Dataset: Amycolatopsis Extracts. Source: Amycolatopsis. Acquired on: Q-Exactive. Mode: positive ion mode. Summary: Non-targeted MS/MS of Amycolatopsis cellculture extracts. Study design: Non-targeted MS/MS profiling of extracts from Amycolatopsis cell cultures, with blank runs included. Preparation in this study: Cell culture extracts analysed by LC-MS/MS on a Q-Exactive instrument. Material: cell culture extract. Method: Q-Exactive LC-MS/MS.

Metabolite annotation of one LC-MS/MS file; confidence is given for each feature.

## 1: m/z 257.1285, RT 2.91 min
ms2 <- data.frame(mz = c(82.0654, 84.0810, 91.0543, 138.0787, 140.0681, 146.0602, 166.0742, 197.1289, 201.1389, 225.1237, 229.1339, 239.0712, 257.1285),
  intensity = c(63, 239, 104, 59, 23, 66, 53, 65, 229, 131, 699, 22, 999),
  label = c("C5H8N+ loss of C10H9NO2", "C5H10N+ loss of C10H7NO2", "C7H7+ loss of C8H10N2O2", NA, NA, "C9H8NO+ loss of C6H9NO", NA, NA, "C13H17N2+ loss of C2O2", NA, "C14H17N2O+ loss of CO", NA, "C15H17N2O2+ (precursor)"))
The ion is C15H17N2O2+.

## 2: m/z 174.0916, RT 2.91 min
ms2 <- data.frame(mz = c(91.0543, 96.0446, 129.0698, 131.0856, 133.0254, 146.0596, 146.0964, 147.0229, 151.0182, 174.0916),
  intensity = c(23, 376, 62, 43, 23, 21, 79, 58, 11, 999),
  label = c("C7H7+ loss of C4H5NO", "C5H6NO+ loss of C6H6", "C10H9+ loss of CH3NO", "C10H11+ loss of HNCO", NA, "C9H8NO+ loss of C2H4", "C10H12N+ loss of CO", NA, NA, "C11H12NO+ (precursor)"))
The ion is C11H12NO+.

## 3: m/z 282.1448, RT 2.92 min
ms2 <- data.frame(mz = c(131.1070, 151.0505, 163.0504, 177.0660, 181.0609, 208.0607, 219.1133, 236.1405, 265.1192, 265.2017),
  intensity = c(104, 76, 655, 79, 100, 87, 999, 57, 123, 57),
  label = c("C7H15O2+ loss of C6H5N3O2", "C7H7N2O2+ loss of C6H13NO2", "C8H7N2O2+ loss of C5H13NO2", "C9H9N2O2+ loss of C4H11NO2", "C8H9N2O3+ loss of C5H11NO", "C10H10NO4+ loss of C3H10N2", "C12H15N2O2+ loss of CH5NO2", "C12H18N3O2+ loss of CH2O2", "C13H17N2O4+ loss of NH3", NA))
Ion C13H20N3O4+, likely [M+H]+ of C13H19N3O4; structure open. Likely class: Carboxylic acids and derivatives.

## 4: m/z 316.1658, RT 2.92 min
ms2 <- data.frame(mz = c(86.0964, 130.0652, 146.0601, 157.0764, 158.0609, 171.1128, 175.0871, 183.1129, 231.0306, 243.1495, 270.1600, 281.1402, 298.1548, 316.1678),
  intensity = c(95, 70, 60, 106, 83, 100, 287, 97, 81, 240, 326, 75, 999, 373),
  label = c("C5H12N+", "C9H8N+ loss of C8H14N2O3", "C9H8NO+ loss of C8H14N2O2", "C10H9N2+ loss of C7H13NO3", NA, "C8H15N2O2+ loss of C9H7NO", "C10H11N2O+ loss of C7H11NO2", "C9H15N2O2+ loss of C8H7NO", NA, "C15H19N2O+ loss of C2H3NO2", "C16H20N3O+ loss of CH2O2", NA, "C17H20N3O2+ loss of H2O", "C17H22N3O3+ (precursor)"))
[M+H]+ of C17H21N3O3; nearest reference CC(C)CC1NC(=O)C2CC3(O)c4ccccc4NC3N2C1=O, or a close isomer.

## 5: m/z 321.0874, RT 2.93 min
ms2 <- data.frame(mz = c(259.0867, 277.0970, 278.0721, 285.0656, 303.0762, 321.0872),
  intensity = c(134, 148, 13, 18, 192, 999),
  label = c("C17H11N2O+ loss of CH2O3", "C17H13N2O2+ loss of CO2", NA, NA, "C18H11N2O3+ loss of H2O", "C18H13N2O4+ (precursor)"))
Ion C18H13N2O4+, likely [M+H]+ of C18H12N2O4; structure open.

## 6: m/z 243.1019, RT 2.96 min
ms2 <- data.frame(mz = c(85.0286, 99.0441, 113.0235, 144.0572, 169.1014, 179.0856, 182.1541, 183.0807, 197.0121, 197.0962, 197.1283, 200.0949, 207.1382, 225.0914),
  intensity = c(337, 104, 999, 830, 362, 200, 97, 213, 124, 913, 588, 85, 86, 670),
  label = c("C4H5O2+ loss of C11H10O", "C5H7O2+ loss of C10H8O", "C5H5O3+ loss of C10H10", "C10H8O+•", "C13H13+ loss of C2H2O3", "C14H11+ loss of CH2O2 + H2O", NA, "C13H11O+ loss of C2H4O2", NA, "C14H13O+ loss of CH2O2", NA, NA, NA, "C15H13O2+ loss of H2O"))
The ion is C15H15O3+.

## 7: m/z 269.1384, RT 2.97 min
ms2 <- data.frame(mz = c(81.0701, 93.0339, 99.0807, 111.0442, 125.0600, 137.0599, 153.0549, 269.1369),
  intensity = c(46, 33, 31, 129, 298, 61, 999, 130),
  label = c("C6H9+ loss of C8H12O5", NA, NA, "C6H7O2+ loss of C8H14O3", "C7H9O2+ loss of C7H12O3", "C8H9O2+ loss of C6H12O3", "C8H9O3+ loss of C6H12O2", "C14H21O5+ (precursor)"))
Best ion formula, uncertain: C14H21O5+.

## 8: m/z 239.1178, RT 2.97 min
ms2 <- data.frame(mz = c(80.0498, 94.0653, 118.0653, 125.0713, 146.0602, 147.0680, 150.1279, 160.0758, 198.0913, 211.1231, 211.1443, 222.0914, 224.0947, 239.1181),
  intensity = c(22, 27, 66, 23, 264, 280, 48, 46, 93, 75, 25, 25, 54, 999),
  label = c("C5H6N+ loss of C10H9NO", "C6H8N+ loss of C9H7NO", "C8H8N+ loss of C7H7NO", "C6H9N2O+ loss of C9H6", "C9H8NO+ loss of C6H7N", "C9H9NO+•", NA, "C10H10NO+ loss of C5H5N", "C13H12NO+ loss of C2H3N", "C14H15N2+ loss of CO", NA, "C15H12NO+ loss of NH3", "C14H12N2O+•", "C15H15N2O+ (precursor)"))
The ion is C15H15N2O+.

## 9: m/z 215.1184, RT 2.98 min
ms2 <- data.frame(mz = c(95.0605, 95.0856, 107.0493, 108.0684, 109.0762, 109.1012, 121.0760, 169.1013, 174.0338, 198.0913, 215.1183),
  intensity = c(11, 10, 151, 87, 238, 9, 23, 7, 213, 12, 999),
  label = c("C5H7N2+ loss of C8H8O", "C7H11+ loss of C6H4N2O", "C7H7O+ loss of C6H8N2", "C6H8N2+•", "C6H9N2+ loss of C7H6O", NA, "C7H9N2+ loss of C6H6O", NA, NA, "C13H12NO+ loss of NH3", "C13H15N2O+ (precursor)"))
Ion C13H15N2O+, likely [M+H]+ of C13H14N2O; structure open.

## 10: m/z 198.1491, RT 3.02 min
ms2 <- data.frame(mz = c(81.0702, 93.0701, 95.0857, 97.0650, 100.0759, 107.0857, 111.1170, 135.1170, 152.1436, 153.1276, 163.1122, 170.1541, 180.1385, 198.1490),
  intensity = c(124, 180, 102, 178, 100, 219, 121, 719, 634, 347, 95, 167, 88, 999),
  label = c("C6H9+ loss of C5H11NO2", "C7H9+ loss of C4H11NO2", "C7H11+ loss of C4H9NO2", "C6H9O+ loss of C5H11NO", "C5H10NO+ loss of C6H10O", "C8H11+ loss of C3H9NO2", "C8H15+ loss of C3H5NO2", "C10H15+ loss of CH5NO2", "C10H18N+ loss of CH2O2", "C10H17O+ loss of CH3NO", "C11H15O+ loss of H2O + NH3", "C10H20NO+ loss of CO", "C11H18NO+ loss of H2O", "C11H20NO2+ (precursor)"))
The ion is C11H20NO2+.

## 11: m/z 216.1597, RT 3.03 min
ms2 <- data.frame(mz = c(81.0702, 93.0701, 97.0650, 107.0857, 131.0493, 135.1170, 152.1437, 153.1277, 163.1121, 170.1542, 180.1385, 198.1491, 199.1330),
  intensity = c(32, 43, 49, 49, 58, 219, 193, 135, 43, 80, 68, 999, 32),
  label = c(NA, "C7H9+ loss of C4H13NO3", "C6H9O+ loss of C5H13NO2", "C8H11+ loss of C3H11NO3", NA, "C10H15+ loss of CH7NO3", "C10H18N+ loss of CH2O2 + H2O", "C10H17O+ loss of CH5NO2", "C11H15O+ loss of 2 H2O + NH3", "C10H20NO+ loss of CH2O2", "C11H18NO+ loss of 2 H2O", "C11H20NO2+ loss of H2O", NA))
Ion C11H22NO3+, likely [M+H]+ of C11H21NO3; structure open.
Ranked candidates for C11H21NO3 [M+H]+: 11-amino-11-oxoundecanoic acid, NC(=O)CCCCCCCCCC(=O)O (in silico) (19%); 11-amino-2-oxoundecanoic acid, NCCCCCCCCCC(=O)C(=O)O (3%); not listed (78%)

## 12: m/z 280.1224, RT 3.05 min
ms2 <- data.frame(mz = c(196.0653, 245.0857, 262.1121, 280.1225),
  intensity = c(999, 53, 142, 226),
  label = c("C7H10N5S+ loss of C5H8O", "C12H13N4S+ loss of H2O + NH3", "C12H16N5S+ loss of H2O", "C12H18N5OS+ (precursor)"))
Ion C12H18N5OS+, likely [M+H]+ of C12H17N5OS; structure open.
Ranked candidates for C12H17N5OS [M+H]+: CSc1nc(NCC=C(C)CO)c2c(ncn2C)n1 (19%); CSc1nc(NCC=C(C)CO)c2ncn(C)c2n1 (in silico) (6%); CSc1nc(N(C)CC=C(C)CO)c2[nH]cnc2n1 (in silico) (4%); not listed (71%)

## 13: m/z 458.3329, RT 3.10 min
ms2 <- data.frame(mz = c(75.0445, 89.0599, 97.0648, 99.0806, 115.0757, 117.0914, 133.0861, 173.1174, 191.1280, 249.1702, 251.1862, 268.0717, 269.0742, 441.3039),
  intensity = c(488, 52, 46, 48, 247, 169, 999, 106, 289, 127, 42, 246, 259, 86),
  label = c("C3H7O2+", "C4H9O2+", "C6H9O+", "C6H11O+", "C6H11O2+", "C6H13O2+", "C6H13O3+", "C9H17O3+", "C9H19O4+", "C12H25O5+", "C12H27O5+", NA, NA, "C21H45O9+ loss of NH3"))
Ion C21H48NO9+, likely [M+NH4]+ of C21H44O9; structure open. Likely class: Organooxygen compounds.

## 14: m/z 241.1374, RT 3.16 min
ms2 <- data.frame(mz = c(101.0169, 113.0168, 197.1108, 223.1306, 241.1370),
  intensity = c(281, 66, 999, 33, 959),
  label = c("C3H5N2S+ loss of C9H16O", "C4H5N2S+ loss of C8H16O", "C10H17N2S+ loss of C2H4O", NA, "C12H21N2OS+ (precursor)"))
Ion C12H21N2OS+, likely [M+H]+ of C12H20N2OS; structure open.
Ranked candidates for C12H20N2OS [M+H]+: Cc1nc(N2CCC(C)(C)C2)sc1C(C)O (12%); CC(C)CNc1nc2c(s1)C(C)OC(C)C2 (5%); Cc1nc(N2CCC(C)CC2)sc1C(C)O (4%); not listed (79%)

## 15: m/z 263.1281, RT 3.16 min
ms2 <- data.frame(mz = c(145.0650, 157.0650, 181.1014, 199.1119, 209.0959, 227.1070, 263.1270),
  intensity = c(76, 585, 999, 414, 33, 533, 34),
  label = c("C10H9O+ loss of C5H10O3", "C11H9O+ loss of C4H10O3", "C14H13+ loss of CH6O4", "C14H15O+ loss of CH2O2 + H2O", NA, "C15H15O2+ loss of 2 H2O", "C15H19O4+ (precursor)"))
The ion is C15H19O4+.

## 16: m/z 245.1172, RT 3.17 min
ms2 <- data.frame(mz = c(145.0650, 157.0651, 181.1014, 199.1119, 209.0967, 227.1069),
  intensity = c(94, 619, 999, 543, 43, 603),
  label = c("C10H9O+ loss of C5H8O2", "C11H9O+ loss of C4H8O2", "C14H13+ loss of CH2O2 + H2O", "C14H15O+ loss of CH2O2", "C15H13O+ loss of 2 H2O", "C15H15O2+ loss of H2O"))
Ion C15H17O3+, likely [M+H]+ of C15H16O3; structure open.

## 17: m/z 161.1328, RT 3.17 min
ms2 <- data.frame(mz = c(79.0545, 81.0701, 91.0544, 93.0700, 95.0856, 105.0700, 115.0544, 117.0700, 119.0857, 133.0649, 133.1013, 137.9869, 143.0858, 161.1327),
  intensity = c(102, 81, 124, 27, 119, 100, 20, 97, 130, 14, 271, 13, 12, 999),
  label = c("C6H7+ loss of C6H10", "C6H9+ loss of C6H8", "C7H7+ loss of C5H10", "C7H9+ loss of C5H8", "C7H11+ loss of C5H6", "C8H9+ loss of C4H8", NA, "C9H9+ loss of C3H8", "C9H11+ loss of C3H6", NA, "C10H13+ loss of C2H4", NA, NA, "C12H17+ (precursor)"))
The ion is C12H17+.

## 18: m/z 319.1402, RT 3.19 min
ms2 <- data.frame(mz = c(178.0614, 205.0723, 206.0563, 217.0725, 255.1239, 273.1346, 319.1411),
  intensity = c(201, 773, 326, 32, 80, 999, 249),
  label = c("C8H8N3O2+ loss of C7H11NO2", "C9H9N4O2+ loss of C6H10O2", "C9H8N3O3+ loss of C6H11NO", NA, "C14H15N4O+ loss of CH2O2 + H2O", "C14H17N4O2+ loss of CH2O2", "C15H19N4O4+ (precursor)"))
Ion C15H19N4O4+, likely [M+H]+ of C15H18N4O4; structure open.
Ranked candidates for C15H18N4O4 [M+H]+: CCC(C)C(NC(=O)c1ccc2nc(C)[nH]c(=O)c2n1)C(=O)O (in silico) (15%); not listed (85%)

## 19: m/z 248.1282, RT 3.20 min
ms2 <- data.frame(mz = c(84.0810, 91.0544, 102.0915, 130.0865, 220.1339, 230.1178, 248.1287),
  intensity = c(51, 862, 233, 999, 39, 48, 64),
  label = c("C5H10N+ loss of C9H8O3", "C7H7+ loss of C7H11NO3", "C5H12NO+ loss of C9H6O2", "C6H12NO2+ loss of C8H6O", NA, "C14H16NO2+ loss of H2O", "C14H18NO3+ (precursor)"))
Ion C14H18NO3+, likely [M+H]+ of C14H17NO3; structure open.
Ranked candidates for C14H17NO3 [M+H]+: CC1(C)COC(=O)C1NC(=O)Cc1ccccc1 (in silico) (16%); N-(4,5-dimethyl-2-oxooxolan-3-yl)-2-phenylacetamide, CC1OC(=O)C(NC(=O)Cc2ccccc2)C1C (7%); not listed (77%)

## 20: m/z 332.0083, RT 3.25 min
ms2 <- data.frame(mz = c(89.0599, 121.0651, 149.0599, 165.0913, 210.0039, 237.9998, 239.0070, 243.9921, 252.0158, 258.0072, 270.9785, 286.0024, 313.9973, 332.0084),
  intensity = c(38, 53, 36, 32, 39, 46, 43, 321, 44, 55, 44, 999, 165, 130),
  label = c(NA, "C8H9O+", NA, NA, NA, "C10H8NO2S2+ loss of C2H6O2S", NA, "C9H10NOS3+ loss of C3H4O3", "C11H10NO2S2+ loss of CH4O2S", "C10H12NOS3+ loss of C2H2O3", NA, "C11H12NO2S3+ loss of CH2O2", "C12H12NO3S3+ loss of H2O", "C12H14NO4S3+ (precursor)"))
Ion C12H14NO4S3+, likely [M+H]+ of C12H13NO4S3; structure open.

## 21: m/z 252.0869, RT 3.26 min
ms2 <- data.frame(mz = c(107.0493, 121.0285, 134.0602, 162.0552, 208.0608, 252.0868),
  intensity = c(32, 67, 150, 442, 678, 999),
  label = c("C7H7O+ loss of C5H7NO4", "C7H5O2+ loss of C5H9NO3", "C8H8NO+ loss of C4H6O4", "C9H8NO2+ loss of C3H6O3", "C10H10NO4+ loss of C2H4O", "C12H14NO5+ (precursor)"))
Ion C12H14NO5+, likely [M+H]+ of C12H13NO5; structure open.

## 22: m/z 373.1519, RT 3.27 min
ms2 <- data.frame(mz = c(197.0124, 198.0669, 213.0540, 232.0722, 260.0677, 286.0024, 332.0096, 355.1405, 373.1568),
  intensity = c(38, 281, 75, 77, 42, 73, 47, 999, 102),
  label = c(NA, "C11H8N3O+ loss of C7H13NO4", "C13H9O3+ loss of C5H12N4O2", "C11H10N3O3+ loss of C7H11NO2", "C12H10N3O4+ loss of C6H11NO", NA, NA, "C18H19N4O4+ loss of H2O", NA))
Ion C18H21N4O5+, likely [M+H]+ of C18H20N4O5; structure open.

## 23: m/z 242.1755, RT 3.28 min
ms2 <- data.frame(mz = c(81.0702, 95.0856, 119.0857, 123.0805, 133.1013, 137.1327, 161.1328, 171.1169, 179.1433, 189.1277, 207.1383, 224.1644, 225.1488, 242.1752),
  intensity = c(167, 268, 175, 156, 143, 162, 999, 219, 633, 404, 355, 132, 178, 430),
  label = c("C6H9+ loss of C7H15NO3", "C7H11+ loss of C6H13NO3", "C9H11+ loss of C4H13NO3", "C8H11O+ loss of C5H13NO2", "C10H13+ loss of C3H11NO3", "C10H17+ loss of C3H7NO3", "C12H17+ loss of CH7NO3", "C13H15+ loss of H9NO3", "C12H19O+ loss of CH5NO2", "C13H17O+ loss of 2 H2O + NH3", "C13H19O2+ loss of H2O + NH3", "C13H22NO2+ loss of H2O", "C13H21O3+ loss of NH3", "C13H24NO3+ (precursor)"))
The ion is C13H24NO3+.

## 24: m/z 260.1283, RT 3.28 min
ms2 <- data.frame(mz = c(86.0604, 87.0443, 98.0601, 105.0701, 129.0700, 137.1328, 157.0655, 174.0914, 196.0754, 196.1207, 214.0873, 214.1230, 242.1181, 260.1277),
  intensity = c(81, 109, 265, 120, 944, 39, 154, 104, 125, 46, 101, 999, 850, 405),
  label = c("C4H8NO+ loss of C11H10O2", "C4H7O2+ loss of C11H11NO", "C5H8NO+ loss of C10H10O2", "C8H9+ loss of C7H9NO3", "C10H9+ loss of C5H9NO3", NA, "C11H9O+ loss of C4H9NO2", "C11H12NO+ loss of C4H6O2", "C13H10NO+ loss of C2H8O2", NA, "C13H12NO2+ loss of C2H6O", "C14H16NO+ loss of CH2O2", "C15H16NO2+ loss of H2O", "C15H18NO3+ (precursor)"))
Ion C15H18NO3+, likely [M+H]+ of C15H17NO3; structure open.

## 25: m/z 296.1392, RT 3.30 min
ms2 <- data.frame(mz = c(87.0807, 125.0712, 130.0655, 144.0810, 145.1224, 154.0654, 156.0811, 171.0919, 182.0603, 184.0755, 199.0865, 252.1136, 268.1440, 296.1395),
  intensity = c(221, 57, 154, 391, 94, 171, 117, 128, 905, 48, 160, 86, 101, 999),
  label = c("C5H11O+", "C6H9N2O+ loss of C11H9NO", "C9H8N+ loss of C8H10N2O2", "C10H10N+ loss of C7H8N2O2", NA, "C11H8N+ loss of C6H10N2O2", "C11H10N+ loss of C6H8N2O2", "C11H11N2+ loss of C6H7NO2", "C12H8NO+ loss of C5H10N2O", "C12H10NO+ loss of C5H8N2O", "C12H11N2O+ loss of C5H7NO", "C15H14N3O+ loss of C2H4O", "C16H18N3O+ loss of CO", "C17H18N3O2+ (precursor)"))
Ion C17H18N3O2+, likely [M+H]+ of C17H17N3O2; structure open.
Ranked candidates for C17H17N3O2 [M+H]+: O=C1C2Cc3c([nH]c4ccccc34)CN2C(=O)C2CCCN12 (48%); Cc1[nH]c2ccccc2c1C=C1NC(=O)C2CCCN2C1=O (5%); O=C1C2Cc3c([nH]c4ccccc34)CN2C(=O)CN1C1CC1 (4%); not listed (43%)

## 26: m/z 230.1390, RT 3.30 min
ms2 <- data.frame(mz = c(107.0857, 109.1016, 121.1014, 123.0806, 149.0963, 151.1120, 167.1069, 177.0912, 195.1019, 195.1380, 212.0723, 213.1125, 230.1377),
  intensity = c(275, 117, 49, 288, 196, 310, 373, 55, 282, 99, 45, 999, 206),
  label = c("C8H11+ loss of C3H9NO4", "C8H13+ loss of C3H7NO4", "C9H13+ loss of C2H7NO4", "C8H11O+ loss of C3H9NO3", "C10H13O+ loss of CH7NO3", "C10H15O+ loss of CH5NO3", "C10H15O2+ loss of CH5NO2", "C11H13O2+ loss of 2 H2O + NH3", "C11H15O3+ loss of H2O + NH3", NA, NA, "C11H17O4+ loss of NH3", "C11H20NO4+ (precursor)"))
The ion is C11H20NO4+.

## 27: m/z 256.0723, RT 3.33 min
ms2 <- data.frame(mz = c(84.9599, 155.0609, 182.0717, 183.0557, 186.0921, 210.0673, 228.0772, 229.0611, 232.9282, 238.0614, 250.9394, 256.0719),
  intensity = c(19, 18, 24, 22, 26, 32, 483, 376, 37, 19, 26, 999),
  label = c(NA, NA, "C11H8N3+ loss of C2H2O3", "C11H7N2O+ loss of C2H3NO2", NA, "C12H8N3O+ loss of CH2O2", "C12H10N3O2+ loss of CO", "C12H9N2O3+ loss of HCN", NA, NA, NA, "C13H10N3O3+ (precursor)"))
Ion C13H10N3O3+, likely [M+H]+ of C13H9N3O3; structure open.
Ranked candidates for C13H9N3O3 [M+H]+: 1-carbamoyl-9H-pyrido[3,4-b]indole-3-carboxylic acid, NC(=O)c1nc(C(=O)O)cc2c1[nH]c1ccccc12 (48%); not listed (52%)

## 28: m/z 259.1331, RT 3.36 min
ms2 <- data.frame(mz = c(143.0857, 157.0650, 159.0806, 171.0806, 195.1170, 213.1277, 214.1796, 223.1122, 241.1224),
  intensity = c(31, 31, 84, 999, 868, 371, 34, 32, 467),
  label = c(NA, NA, "C11H11O+ loss of C5H8O2", "C12H11O+ loss of C4H8O2", "C15H15+ loss of CH2O2 + H2O", "C15H17O+ loss of CH2O2", NA, NA, "C16H17O2+ loss of H2O"))
The ion is C16H19O3+.

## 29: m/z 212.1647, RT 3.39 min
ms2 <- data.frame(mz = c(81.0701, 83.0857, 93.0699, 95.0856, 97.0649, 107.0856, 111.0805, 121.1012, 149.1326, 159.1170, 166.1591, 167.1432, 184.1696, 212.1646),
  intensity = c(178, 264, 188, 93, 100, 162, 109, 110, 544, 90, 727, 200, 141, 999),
  label = c("C6H9+ loss of C6H13NO2", "C6H11+ loss of C6H11NO2", "C7H9+ loss of C5H13NO2", "C7H11+ loss of C5H11NO2", "C6H9O+ loss of C6H13NO", "C8H11+ loss of C4H11NO2", "C7H11O+ loss of C5H11NO", "C9H13+ loss of C3H9NO2", "C11H17+ loss of CH5NO2", "C12H15+ loss of 2 H2O + NH3", "C11H20N+ loss of CH2O2", "C11H19O+ loss of CH3NO", "C11H22NO+ loss of CO", "C12H22NO2+ (precursor)"))
The ion is C12H22NO2+.

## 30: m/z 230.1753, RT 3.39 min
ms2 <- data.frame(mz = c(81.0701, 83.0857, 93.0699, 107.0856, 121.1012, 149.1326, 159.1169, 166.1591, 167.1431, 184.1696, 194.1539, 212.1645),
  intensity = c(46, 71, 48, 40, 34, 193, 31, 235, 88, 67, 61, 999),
  label = c("C6H9+ loss of C6H15NO3", "C6H11+ loss of C6H13NO3", "C7H9+ loss of C5H15NO3", NA, NA, "C11H17+ loss of CH7NO3", NA, "C11H20N+ loss of CH2O2 + H2O", "C11H19O+ loss of CH5NO2", "C11H22NO+ loss of CH2O2", "C12H20NO+ loss of 2 H2O", "C12H22NO2+ loss of H2O"))
Ion C12H24NO3+, likely [M+H]+ of C12H23NO3; structure open. Likely class: Fatty Acyls.
Ranked candidates for C12H23NO3 [M+H]+: 12-amino-12-oxododecanoic acid, NC(=O)CCCCCCCCCCC(=O)O (in silico) (21%); not listed (79%)
